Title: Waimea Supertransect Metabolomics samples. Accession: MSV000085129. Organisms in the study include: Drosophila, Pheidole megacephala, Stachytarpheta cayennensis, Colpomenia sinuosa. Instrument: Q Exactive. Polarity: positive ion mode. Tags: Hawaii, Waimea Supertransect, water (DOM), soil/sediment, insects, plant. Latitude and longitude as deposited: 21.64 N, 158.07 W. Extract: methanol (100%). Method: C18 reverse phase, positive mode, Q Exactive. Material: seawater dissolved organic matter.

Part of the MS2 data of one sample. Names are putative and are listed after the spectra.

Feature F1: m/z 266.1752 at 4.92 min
82.066 3
94.066 36 C6H8N+ (loss of C9H16O3)
100.113 2
122.060 14 C7H8NO+ (loss of C8H16O2)
192.175 4 C13H22N+ (loss of C2H2O3)
220.170 100 C14H22NO+ (loss of CH2O2)
225.196 8
238.180 20 C14H24NO2+ (loss of CO)
248.165 56 C15H22NO2+ (loss of H2O)
266.175 5 precursor
Feature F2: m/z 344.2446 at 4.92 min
81.071 18 C6H9+
86.097 7
93.070 20 C7H9+
95.086 23 C7H11+
105.070 8 C8H9+
107.086 19 C8H11+
109.102 13 C8H13+
112.076 14
119.086 9 C9H11+
121.101 30 C9H13+
130.159 9
131.086 13 C10H11+
133.101 14 C10H13+
135.117 19 C10H15+
137.096 10 C9H13O+
145.102 9 C11H13+ (loss of C7H21NO5)
147.117 10 C11H15+ (loss of C7H19NO5)
149.096 12 C10H13O+ (loss of C8H21NO4)
151.112 8 C10H15O+ (loss of C8H19NO4)
155.106 7 C9H15O2+ (loss of C9H19NO3)
157.102 7 C12H13+ (loss of C6H21NO5)
159.117 8 C12H15+ (loss of C6H19NO5)
161.097 9 C11H13O+ (loss of C7H21NO4)
163.112 7 C11H15O+ (loss of C7H19NO4)
175.112 11 C12H15O+ (loss of C6H19NO4)
177.128 11 C12H17O+ (loss of C6H17NO4)
189.128 7 C13H17O+ (loss of C5H17NO4)
193.123 9
227.180 13 C17H23+ (loss of CH11NO5)
231.150 9
245.190 12 C17H25O+ (loss of CH9NO4)
255.174 19 C18H23O+ (loss of H11NO4)
263.201 38 C17H27O2+ (loss of CH7NO3)
273.185 72 C18H25O2+ (loss of H9NO3)
291.196 100 C18H27O3+ (loss of 2 H2O + NH3)
309.206 30
Feature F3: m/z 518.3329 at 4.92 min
81.071 6 C6H9+
83.086 9 C6H11+
87.045 54 C4H7O2+
89.060 52 C4H9O2+
91.055 8 C7H7+
93.071 10 C7H9+
103.039 100 C4H7O3+
107.086 8 C8H11+
111.117 7 C8H15+
121.065 36 C8H9O+
131.071 32 C6H11O3+
133.065 22 C9H9O+
133.086 35 C6H13O3+
133.102 6 C10H13+
135.081 14 C9H11O+
147.066 8 C6H11O4+
147.081 23 C10H11O+
149.097 12 C10H13O+
159.081 8 C11H11O+
161.096 8 C11H13O+
165.091 20 C10H13O2+
173.097 6 C12H13O+
175.097 9 C8H15O4+
175.113 16 C12H15O+
179.107 9 C11H15O2+
187.113 7 C13H15O+
209.117 8 C12H17O3+
219.138 9 C14H19O2+
231.176 15 C16H23O+
275.200 25
351.254 9 C21H35O4+ (loss of C5H13NO5)
359.207 14 C18H31O7+ (loss of C8H17NO2)
427.232 6
437.290 6
483.292 16
501.344 7
Feature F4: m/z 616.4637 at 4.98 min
81.071 1
87.045 1
97.065 3
99.081 4 C6H11O+
101.097 5 C6H13O+
115.076 16 C6H11O2+
117.091 100 C6H13O2+
157.123 1
173.118 1
175.133 42 C9H19O3+
233.175 18 C12H25O4+
251.187 2
291.217 4
309.227 1
349.259 1
367.268 1
447.347 1
599.438 3
Feature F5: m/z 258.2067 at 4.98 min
79.055 2
81.071 10 C6H9+ (loss of C8H19NO3)
83.086 7 C6H11+ (loss of C8H17NO3)
85.065 1
93.071 4
95.086 8 C7H11+ (loss of C7H17NO3)
97.065 3
97.102 5 C7H13+ (loss of C7H15NO3)
100.076 1
107.086 8 C8H11+ (loss of C6H17NO3)
109.102 2
110.097 1
111.081 3
114.092 1
121.102 6 C9H13+ (loss of C5H15NO3)
123.117 1
124.113 2
125.096 2
131.086 3
135.117 2
138.128 1
149.133 1
163.148 20 C12H19+ (loss of C2H9NO3)
173.133 9 C13H17+ (loss of CH11NO3)
180.175 24 C12H22N+ (loss of C2H6O3)
181.159 10 C12H21O+ (loss of C2H7NO2)
190.160 1
191.143 2
198.186 4 C12H24NO+ (loss of C2H4O2)
208.170 12 C13H22NO+ (loss of CH6O2)
209.154 2
213.185 1
226.180 100 C13H24NO2+ (loss of CH4O)
227.165 2
240.232 2
258.205 2 precursor
Feature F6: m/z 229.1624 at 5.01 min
77.006 5 C2H5OS+ (loss of C11H20)
79.055 1 C6H7+ (loss of C7H18OS)
81.071 8 C6H9+ (loss of C7H16OS)
83.086 8 C6H11+ (loss of C7H14OS)
85.065 1 C5H9O+ (loss of C8H16S)
91.022 4 C3H7OS+ (loss of C10H18)
93.070 2 C7H9+ (loss of C6H16OS)
95.086 11 C7H11+ (loss of C6H14OS)
97.102 5 C7H13+ (loss of C6H12OS)
99.045 2
105.037 2 C4H9OS+ (loss of C9H16)
105.070 2 C8H9+ (loss of C5H16OS)
107.086 2 C8H11+ (loss of C5H14OS)
109.102 13 C8H13+ (loss of C5H12OS)
111.117 2 C8H15+ (loss of C5H10OS)
121.102 2 C9H13+ (loss of C4H12OS)
123.117 10 C9H15+ (loss of C4H10OS)
130.159 1
133.102 1 C10H13+ (loss of C3H12OS)
137.096 2 C9H13O+ (loss of C4H12S)
137.133 2 C10H17+ (loss of C3H8OS)
145.101 2
147.117 1 C11H15+ (loss of C2H10OS)
157.101 1
159.081 1
159.117 2
169.102 2
171.117 1
173.097 3
179.180 4 C13H23+ (loss of H2OS)
183.117 3
187.112 2
201.128 2
211.113 5
211.150 1
229.162 100 precursor
Feature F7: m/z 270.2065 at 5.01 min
84.081 15 C5H10N+ (loss of C10H18O3)
86.097 72 C5H12N+ (loss of C10H16O3)
107.086 4 C8H11+ (loss of C7H17NO3)
112.076 7 C6H10NO+ (loss of C9H18O2)
125.096 4 C8H13O+ (loss of C7H15NO2)
135.081 2
153.091 5 C9H13O2+ (loss of C6H15NO)
210.186 13 C13H24NO+ (loss of C2H4O2)
238.180 100 C14H24NO2+ (loss of CH4O)
270.206 42 precursor
Feature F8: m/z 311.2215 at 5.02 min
79.055 18 C6H7+
81.034 10 C5H5O+
81.071 27 C6H9+
83.050 11 C5H7O+
83.086 26 C6H11+
91.055 12 C7H7+
93.071 21 C7H9+
95.050 21 C6H7O+
95.086 25 C7H11+
97.102 25 C7H13+
99.081 15 C6H11O+
105.070 11 C8H9+
107.086 26 C8H11+
109.102 23 C8H13+
119.086 17 C9H11+ (loss of C9H20O4)
121.102 15 C9H13+ (loss of C9H18O4)
125.096 32 C8H13O+ (loss of C10H18O3)
131.086 12 C10H11+ (loss of C8H20O4)
133.101 17 C10H13+ (loss of C8H18O4)
135.117 11 C10H15+ (loss of C8H16O4)
139.112 19 C9H15O+ (loss of C9H16O3)
145.101 13 C11H13+ (loss of C7H18O4)
147.117 10 C11H15+ (loss of C7H16O4)
149.096 16 C10H13O+ (loss of C8H18O3)
151.112 10 C10H15O+ (loss of C8H16O3)
153.091 14 C9H13O2+ (loss of C9H18O2)
159.117 10 C12H15+ (loss of C6H16O4)
163.112 43 C11H15O+ (loss of C7H16O3)
177.128 11 C12H17O+ (loss of C6H14O3)
189.112 18 C9H17O4+ (loss of C9H14)
193.122 12 C12H17O2+ (loss of C6H14O2)
195.138 15
223.133 11 C13H19O3+ (loss of C5H12O)
275.201 44 C18H27O2+ (loss of 2 H2O)
293.211 100 C18H29O3+ (loss of H2O)
311.220 10 precursor
Feature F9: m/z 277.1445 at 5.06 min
79.055 17 C6H7+ (loss of C10H14O4)
81.071 14 C6H9+ (loss of C10H12O4)
91.055 18 C7H7+ (loss of C9H14O4)
92.063 11 C7H8+•
93.070 37 C7H9+ (loss of C9H12O4)
95.086 14 C7H11+ (loss of C9H10O4)
105.070 56 C8H9+ (loss of C8H12O4)
107.086 50 C8H11+ (loss of C8H10O4)
108.094 10
119.086 13 C9H11+ (loss of C7H10O4)
121.102 29 C9H13+ (loss of C7H8O4)
131.086 56 C10H11+ (loss of C6H10O4)
132.094 13 C10H12+•
133.102 12 C10H13+ (loss of C6H8O4)
135.081 14 C9H11O+ (loss of C7H10O3)
139.075 12 C8H11O2+ (loss of C8H10O2)
147.117 10 C11H15+ (loss of C5H6O4)
149.024 49 C8H5O3+ (loss of C8H16O)
149.096 33 C10H13O+ (loss of C6H8O3)
150.104 15 C10H14O+•
151.076 15 C9H11O2+ (loss of C7H10O2)
165.091 25 C10H13O2+ (loss of C6H8O2)
175.112 10 C12H15O+ (loss of C4H6O3)
185.133 11 C14H17+ (loss of C2H4O4)
189.091 25 C12H13O2+ (loss of C4H8O2)
189.128 16 C13H17O+ (loss of C3H4O3)
203.107 24 C13H15O2+ (loss of C3H6O2)
213.128 17 C15H17O+ (loss of CH2O2 + H2O)
215.107 24 C14H15O2+ (loss of C2H6O2)
217.122 23 C14H17O2+ (loss of C2H4O2)
226.100 10
231.138 100 C15H19O2+ (loss of CH2O2)
241.123 43 C16H17O2+ (loss of 2 H2O)
259.133 79 C16H19O3+ (loss of H2O)
259.169 17
277.144 27 precursor
Feature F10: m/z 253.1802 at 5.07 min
79.055 1
81.071 3
91.055 2
93.070 4
95.086 5 C7H11+ (loss of C8H14O3)
105.070 5 C8H9+ (loss of C7H16O3)
107.086 3
109.065 1
109.102 5 C8H13+ (loss of C7H12O3)
119.086 12 C9H11+ (loss of C6H14O3)
121.101 3
123.117 2
125.096 1
133.101 16 C10H13+ (loss of C5H12O3)
135.117 1
137.096 4
143.086 1
147.081 4
147.117 6 C11H15+ (loss of C4H10O3)
149.133 1
151.112 3
153.091 2
159.117 1
161.096 10
161.133 3
165.091 11 C10H13O2+ (loss of C5H12O)
175.112 2
175.148 2
179.107 4
189.164 32 C14H21+ (loss of CH2O2 + H2O)
199.148 2
207.175 74 C14H23O+ (loss of CH2O2)
217.159 19 C15H21O+ (loss of 2 H2O)
225.096 1
235.169 100 C15H23O2+ (loss of H2O)
253.181 2 precursor
Feature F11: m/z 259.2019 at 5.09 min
79.055 3
81.071 3
95.049 2
95.086 3
100.076 10 C5H10NO+ (loss of C8H17NO2)
107.086 4 C8H11+ (loss of C5H16N2O3)
109.102 3
117.071 12 C9H9+ (loss of C4H18N2O3)
119.086 3
121.101 3
129.070 3
130.159 2
131.086 7 C10H11+ (loss of C3H16N2O3)
132.094 11 C10H12+•
133.102 3
143.086 4
145.101 5 C11H13+ (loss of C2H14N2O3)
155.086 3
156.138 100 C9H18NO+ (loss of C4H9NO2)
157.101 4
171.117 4
181.102 4
185.097 5
185.133 3
195.117 3
199.112 9
199.148 4
201.091 3
213.128 4
213.163 4
217.123 4
231.138 3
241.123 12
241.159 13
241.273 4
259.204 12 precursor
Feature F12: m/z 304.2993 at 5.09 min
81.071 1
91.055 46 C7H7+
93.070 2
95.086 2
107.086 1
109.102 1
111.044 1
119.086 1
121.065 1
121.101 2
123.117 1
125.096 1
131.086 1
133.101 1
135.081 1
135.117 1
139.003 1
147.117 1
149.060 1
149.096 1
157.014 2
157.101 1
159.117 1
161.134 1
177.128 1
203.108 1
203.180 1
205.124 1
209.153 1
212.238 24 C14H30N+ (loss of C7H8)
255.157 1
263.145 1
269.155 2
286.184 1
287.168 5
304.300 100 precursor
Feature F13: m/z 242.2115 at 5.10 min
79.055 4 C6H7+ (loss of C8H21NO2)
81.071 20 C6H9+ (loss of C8H19NO2)
83.050 2 C5H7O+ (loss of C9H21NO)
83.086 11 C6H11+ (loss of C8H17NO2)
85.065 2 C5H9O+ (loss of C9H19NO)
91.055 3 C7H7+ (loss of C7H21NO2)
93.070 9 C7H9+ (loss of C7H19NO2)
95.086 25 C7H11+ (loss of C7H17NO2)
96.089 3
97.065 3 C6H9O+ (loss of C8H19NO)
97.102 5 C7H13+ (loss of C7H15NO2)
100.076 2 C5H10NO+ (loss of C9H18O)
105.070 4 C8H9+ (loss of C6H19NO2)
107.086 6 C8H11+ (loss of C6H17NO2)
109.065 2 C7H9O+ (loss of C7H19NO)
109.102 17 C8H13+ (loss of C6H15NO2)
110.105 2
111.081 4 C7H11O+ (loss of C7H17NO)
119.086 9 C9H11+ (loss of C5H17NO2)
121.102 4 C9H13+ (loss of C5H15NO2)
123.081 2 C8H11O+ (loss of C6H17NO)
123.117 3 C9H15+ (loss of C5H13NO2)
125.096 2 C8H13O+ (loss of C6H15NO)
130.159 2 C8H20N+ (loss of C6H8O2)
133.101 8 C10H13+ (loss of C4H15NO2)
147.117 5 C11H15+ (loss of C3H13NO2)
149.133 3 C11H17+ (loss of C3H11NO2)
175.148 12 C13H19+ (loss of CH9NO2)
189.163 2
192.184 2
193.159 4 C13H21O+ (loss of CH7NO)
210.185 25 C13H24NO+ (loss of CH4O)
214.216 2
224.173 2
225.185 10
242.212 100 precursor
Feature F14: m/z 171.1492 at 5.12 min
79.055 8 C6H7+ (loss of C3H12N2O)
81.071 7 C6H9+ (loss of C3H10N2O)
83.050 4 C5H7O+ (loss of C4H12N2)
83.086 33 C6H11+ (loss of C3H8N2O)
85.065 1
86.097 1
88.953 5
89.072 82 C3H9N2O+ (loss of C6H10)
91.054 1
93.071 5 C7H9+ (loss of C2H10N2O)
95.086 4 C7H11+ (loss of C2H8N2O)
97.065 3 C6H9O+ (loss of C3H10N2)
97.102 27 C7H13+ (loss of C2H6N2O)
99.081 4 C6H11O+ (loss of C3H8N2)
100.113 27 C6H14N+ (loss of C3H5NO)
101.060 1
107.086 9 C8H11+ (loss of CH8N2O)
109.066 1
109.102 2
111.045 1
111.081 4 C7H11O+ (loss of C2H8N2)
111.117 1
125.096 9 C8H13O+ (loss of CH6N2)
125.133 3
128.144 2
129.070 1
135.081 2
135.117 2
139.112 4
142.146 1
143.086 4
153.092 2
153.127 2
156.093 3
171.150 100 precursor
Feature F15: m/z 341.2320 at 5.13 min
79.055 12 C6H7+
81.071 28 C6H9+
85.066 13 C5H9O+
91.055 100 C7H7+
93.070 21 C7H9+
95.086 24 C7H11+
97.065 12 C6H9O+
99.081 10 C6H11O+
105.070 9 C8H9+
107.086 18 C8H11+
109.102 17 C8H13+
115.076 9 C6H11O2+
119.086 17 C9H11+
121.101 19 C9H13+
123.081 14 C8H11O+
125.096 10 C8H13O+
131.086 19 C10H11+
133.101 10 C10H13+
135.081 10 C9H11O+
135.117 15 C10H15+
137.097 9 C9H13O+
145.101 8 C11H13+ (loss of C8H20O5)
147.117 7 C11H15+ (loss of C8H18O5)
149.096 8 C10H13O+ (loss of C9H20O4)
151.112 8 C10H15O+ (loss of C9H18O4)
157.101 7 C12H13+ (loss of C7H20O5)
163.112 11 C11H15O+ (loss of C8H18O4)
171.117 8 C13H15+ (loss of C6H18O5)
171.137 23
274.188 13
277.216 8 C18H29O2+ (loss of CH2O2 + H2O)
287.199 8
288.203 9
292.199 10
305.175 9
305.212 15 C19H29O3+ (loss of 2 H2O)
Feature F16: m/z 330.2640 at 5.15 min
79.056 7
81.072 12
83.087 18
85.066 4
91.056 6
93.071 12 C7H9+
95.086 9 C7H11+
97.102 62 C7H13+
98.985 55
99.081 12 C6H11O+
105.070 5 C8H9+
107.086 20 C8H11+
109.102 9 C8H13+
111.081 4
119.086 6 C9H11+
121.102 5 C9H13+
125.096 83 C8H13O+
133.101 7 C10H13+ (loss of C8H23NO4)
135.081 10 C9H11O+ (loss of C9H25NO3)
135.117 7 C10H15+ (loss of C8H21NO4)
143.107 6 C8H15O2+ (loss of C10H21NO2)
147.117 4 C11H15+ (loss of C7H21NO4)
149.132 4 C11H17+ (loss of C7H19NO4)
151.112 15 C10H15O+ (loss of C8H21NO3)
153.091 9 C9H13O2+ (loss of C9H23NO2)
161.133 11 C12H17+ (loss of C6H19NO4)
163.112 7 C11H15O+ (loss of C7H21NO3)
171.102 38 C9H15O3+ (loss of C9H21NO)
174.993 4
179.143 8 C12H19O+ (loss of C6H17NO3)
189.112 100 C9H17O4+ (loss of C9H19N)
195.138 4
241.195 4
259.206 9 C18H27O+ (loss of H9NO3)
277.216 80 C18H29O2+ (loss of 2 H2O + NH3)
295.227 13 C18H31O3+ (loss of H2O + NH3)
Feature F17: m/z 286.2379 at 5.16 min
81.071 2
83.086 4
93.071 2
95.086 2
107.086 1
109.102 2
111.081 15 C7H11O+ (loss of C9H21NO2)
112.076 1
121.065 1
128.144 4 C8H18N+ (loss of C8H14O3)
130.159 89 C8H20N+ (loss of C8H12O3)
139.076 22 C8H11O2+ (loss of C8H21NO)
156.139 2
159.117 1
201.055 2
201.127 1
209.154 2
219.138 3
237.149 2
240.232 25 C15H30NO+ (loss of CH2O2)
241.162 2
251.163 1
251.201 1
254.212 1
268.227 100 C16H30NO2+ (loss of H2O)
269.176 2
286.235 15
Feature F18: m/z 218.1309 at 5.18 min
78.011 1 C2H5ClN+ (loss of C9H16O)
81.071 1
86.097 2 C5H12N+ (loss of C6H9ClO)
90.011 6 C3H5ClN+ (loss of C8H16O)
90.995 1 C3H4ClO+ (loss of C8H17N)
91.055 1
96.081 1
97.102 1
98.097 1
98.105 1
102.011 2 C4H5ClN+ (loss of C7H16O)
104.027 3 C4H7ClN+ (loss of C7H14O)
106.006 7 C3H5ClNO+ (loss of C8H16)
108.081 2 C7H10N+ (loss of C4H11ClO)
108.089 1
112.113 1
119.050 13
120.022 1
122.097 1
126.100 1
132.058 1
134.073 2 C6H13ClN+ (loss of C5H8O)
144.058 8 C7H11ClN+ (loss of C4H10O)
146.073 22 C7H13ClN+ (loss of C4H8O)
152.144 2 C10H18N+ (loss of CH3ClO)
154.160 2 C10H20N+ (loss of CHClO)
158.073 1
162.068 26 C7H13ClNO+ (loss of C4H8)
164.107 5
164.144 9 C11H18N+ (loss of H3ClO)
176.084 4 C8H15ClNO+ (loss of C3H6)
182.154 1
188.119 1
200.120 2 C11H19ClN+ (loss of H2O)
204.133 1
218.131 100 precursor

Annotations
F1 (266.1752): C15H24NO3+; most likely C15H23NO3 as [M+H]+. No structure assigned.
F2 (344.2446): C18H34NO5+; most likely C18H30O5 as [M+NH4]+. No structure assigned.
F3 (518.3329): C26H48NO9+; most likely C26H44O9 as [M+NH4]+. No structure assigned.
F4 (616.4637): PPG (10), CC(O)COC(C)COC(C)COC(C)COC(C)COC(C)COC(C)COC(C)COC(C)COC(C)CO or a close isomer (C30H62O11, [M+NH4]+).
Structure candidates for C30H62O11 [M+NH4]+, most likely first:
PPG (10), CC(O)COC(C)COC(C)COC(C)COC(C)COC(C)COC(C)COC(C)COC(C)COC(C)CO, p=0.42
CC(O)COC(C)COC(C)COC(C)COC(C)COCC(C)OCC(C)OCC(C)OCC(C)OCC(C)O, p=0.10
other, p=0.48
F5 (258.2067): C14H28NO3+; most likely C14H27NO3 as [M+H]+. No structure assigned. Class: Fatty Acyls.
Structure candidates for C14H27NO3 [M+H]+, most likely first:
COC(=O)CCCCCCCCCCCC(N)=O (in silico), p=0.09
14-amino-14-oxotetradecanoic acid, NC(=O)CCCCCCCCCCCCC(=O)O (in silico), p=0.03
other, p=0.88
F6 (229.1624): Ion formula probably C13H25OS+.
F7 (270.2065): C15H28NO3+; most likely C15H27NO3 as [M+H]+. No structure assigned.
Structure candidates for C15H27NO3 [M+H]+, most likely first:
10-oxo-10-piperidin-1-yldecanoic acid, O=C(O)CCCCCCCCC(=O)N1CCCCC1 (in silico), p=0.10
other, p=0.90
F8 (311.2215): Ion formula C18H31O4+; adduct and structure open.
F9 (277.1445): Ion formula C16H21O4+; adduct and structure open.
F10 (253.1802): C15H25O3+; most likely C15H24O3 as [M+H]+. No structure assigned.
F11 (259.2019): C13H27N2O3+; most likely C13H26N2O3 as [M+H]+. No structure assigned.
F12 (304.2993): Benzododecinium, CCCCCCCCCCCC[N+](C)(C)Cc1ccccc1 or a close isomer (C21H38N, [M]+).
Structure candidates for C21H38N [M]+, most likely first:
Benzododecinium, CCCCCCCCCCCC[N+](C)(C)Cc1ccccc1, p=0.92
other, p=0.08
F13 (242.2115): Ion formula C14H28NO2+; adduct and structure open.
F14 (171.1492): C9H19N2O+; most likely C9H18N2O as [M+H]+. No structure assigned.
F15 (341.2320): Ion formula probably C19H33O5+.
F16 (330.2640): C18H36NO4+; most likely C18H32O4 as [M+NH4]+. No structure assigned.
F17 (286.2379): C16H32NO3+; most likely C16H31NO3 as [M+H]+. No structure assigned.
Structure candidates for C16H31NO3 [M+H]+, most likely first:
CCCCN(CCCC)C(=O)CCCCCCC(=O)O (in silico), p=0.14
8-(octylamino)-8-oxooctanoic acid, CCCCCCCCNC(=O)CCCCCCC(=O)O, p=0.05
other, p=0.81
F18 (218.1309): C11H21ClNO+; most likely C11H20ClNO as [M+H]+. No structure assigned.
Structure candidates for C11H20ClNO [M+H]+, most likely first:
CCCCN(C=C(Cl)C=O)CCCC (in silico), p=0.16
other, p=0.84
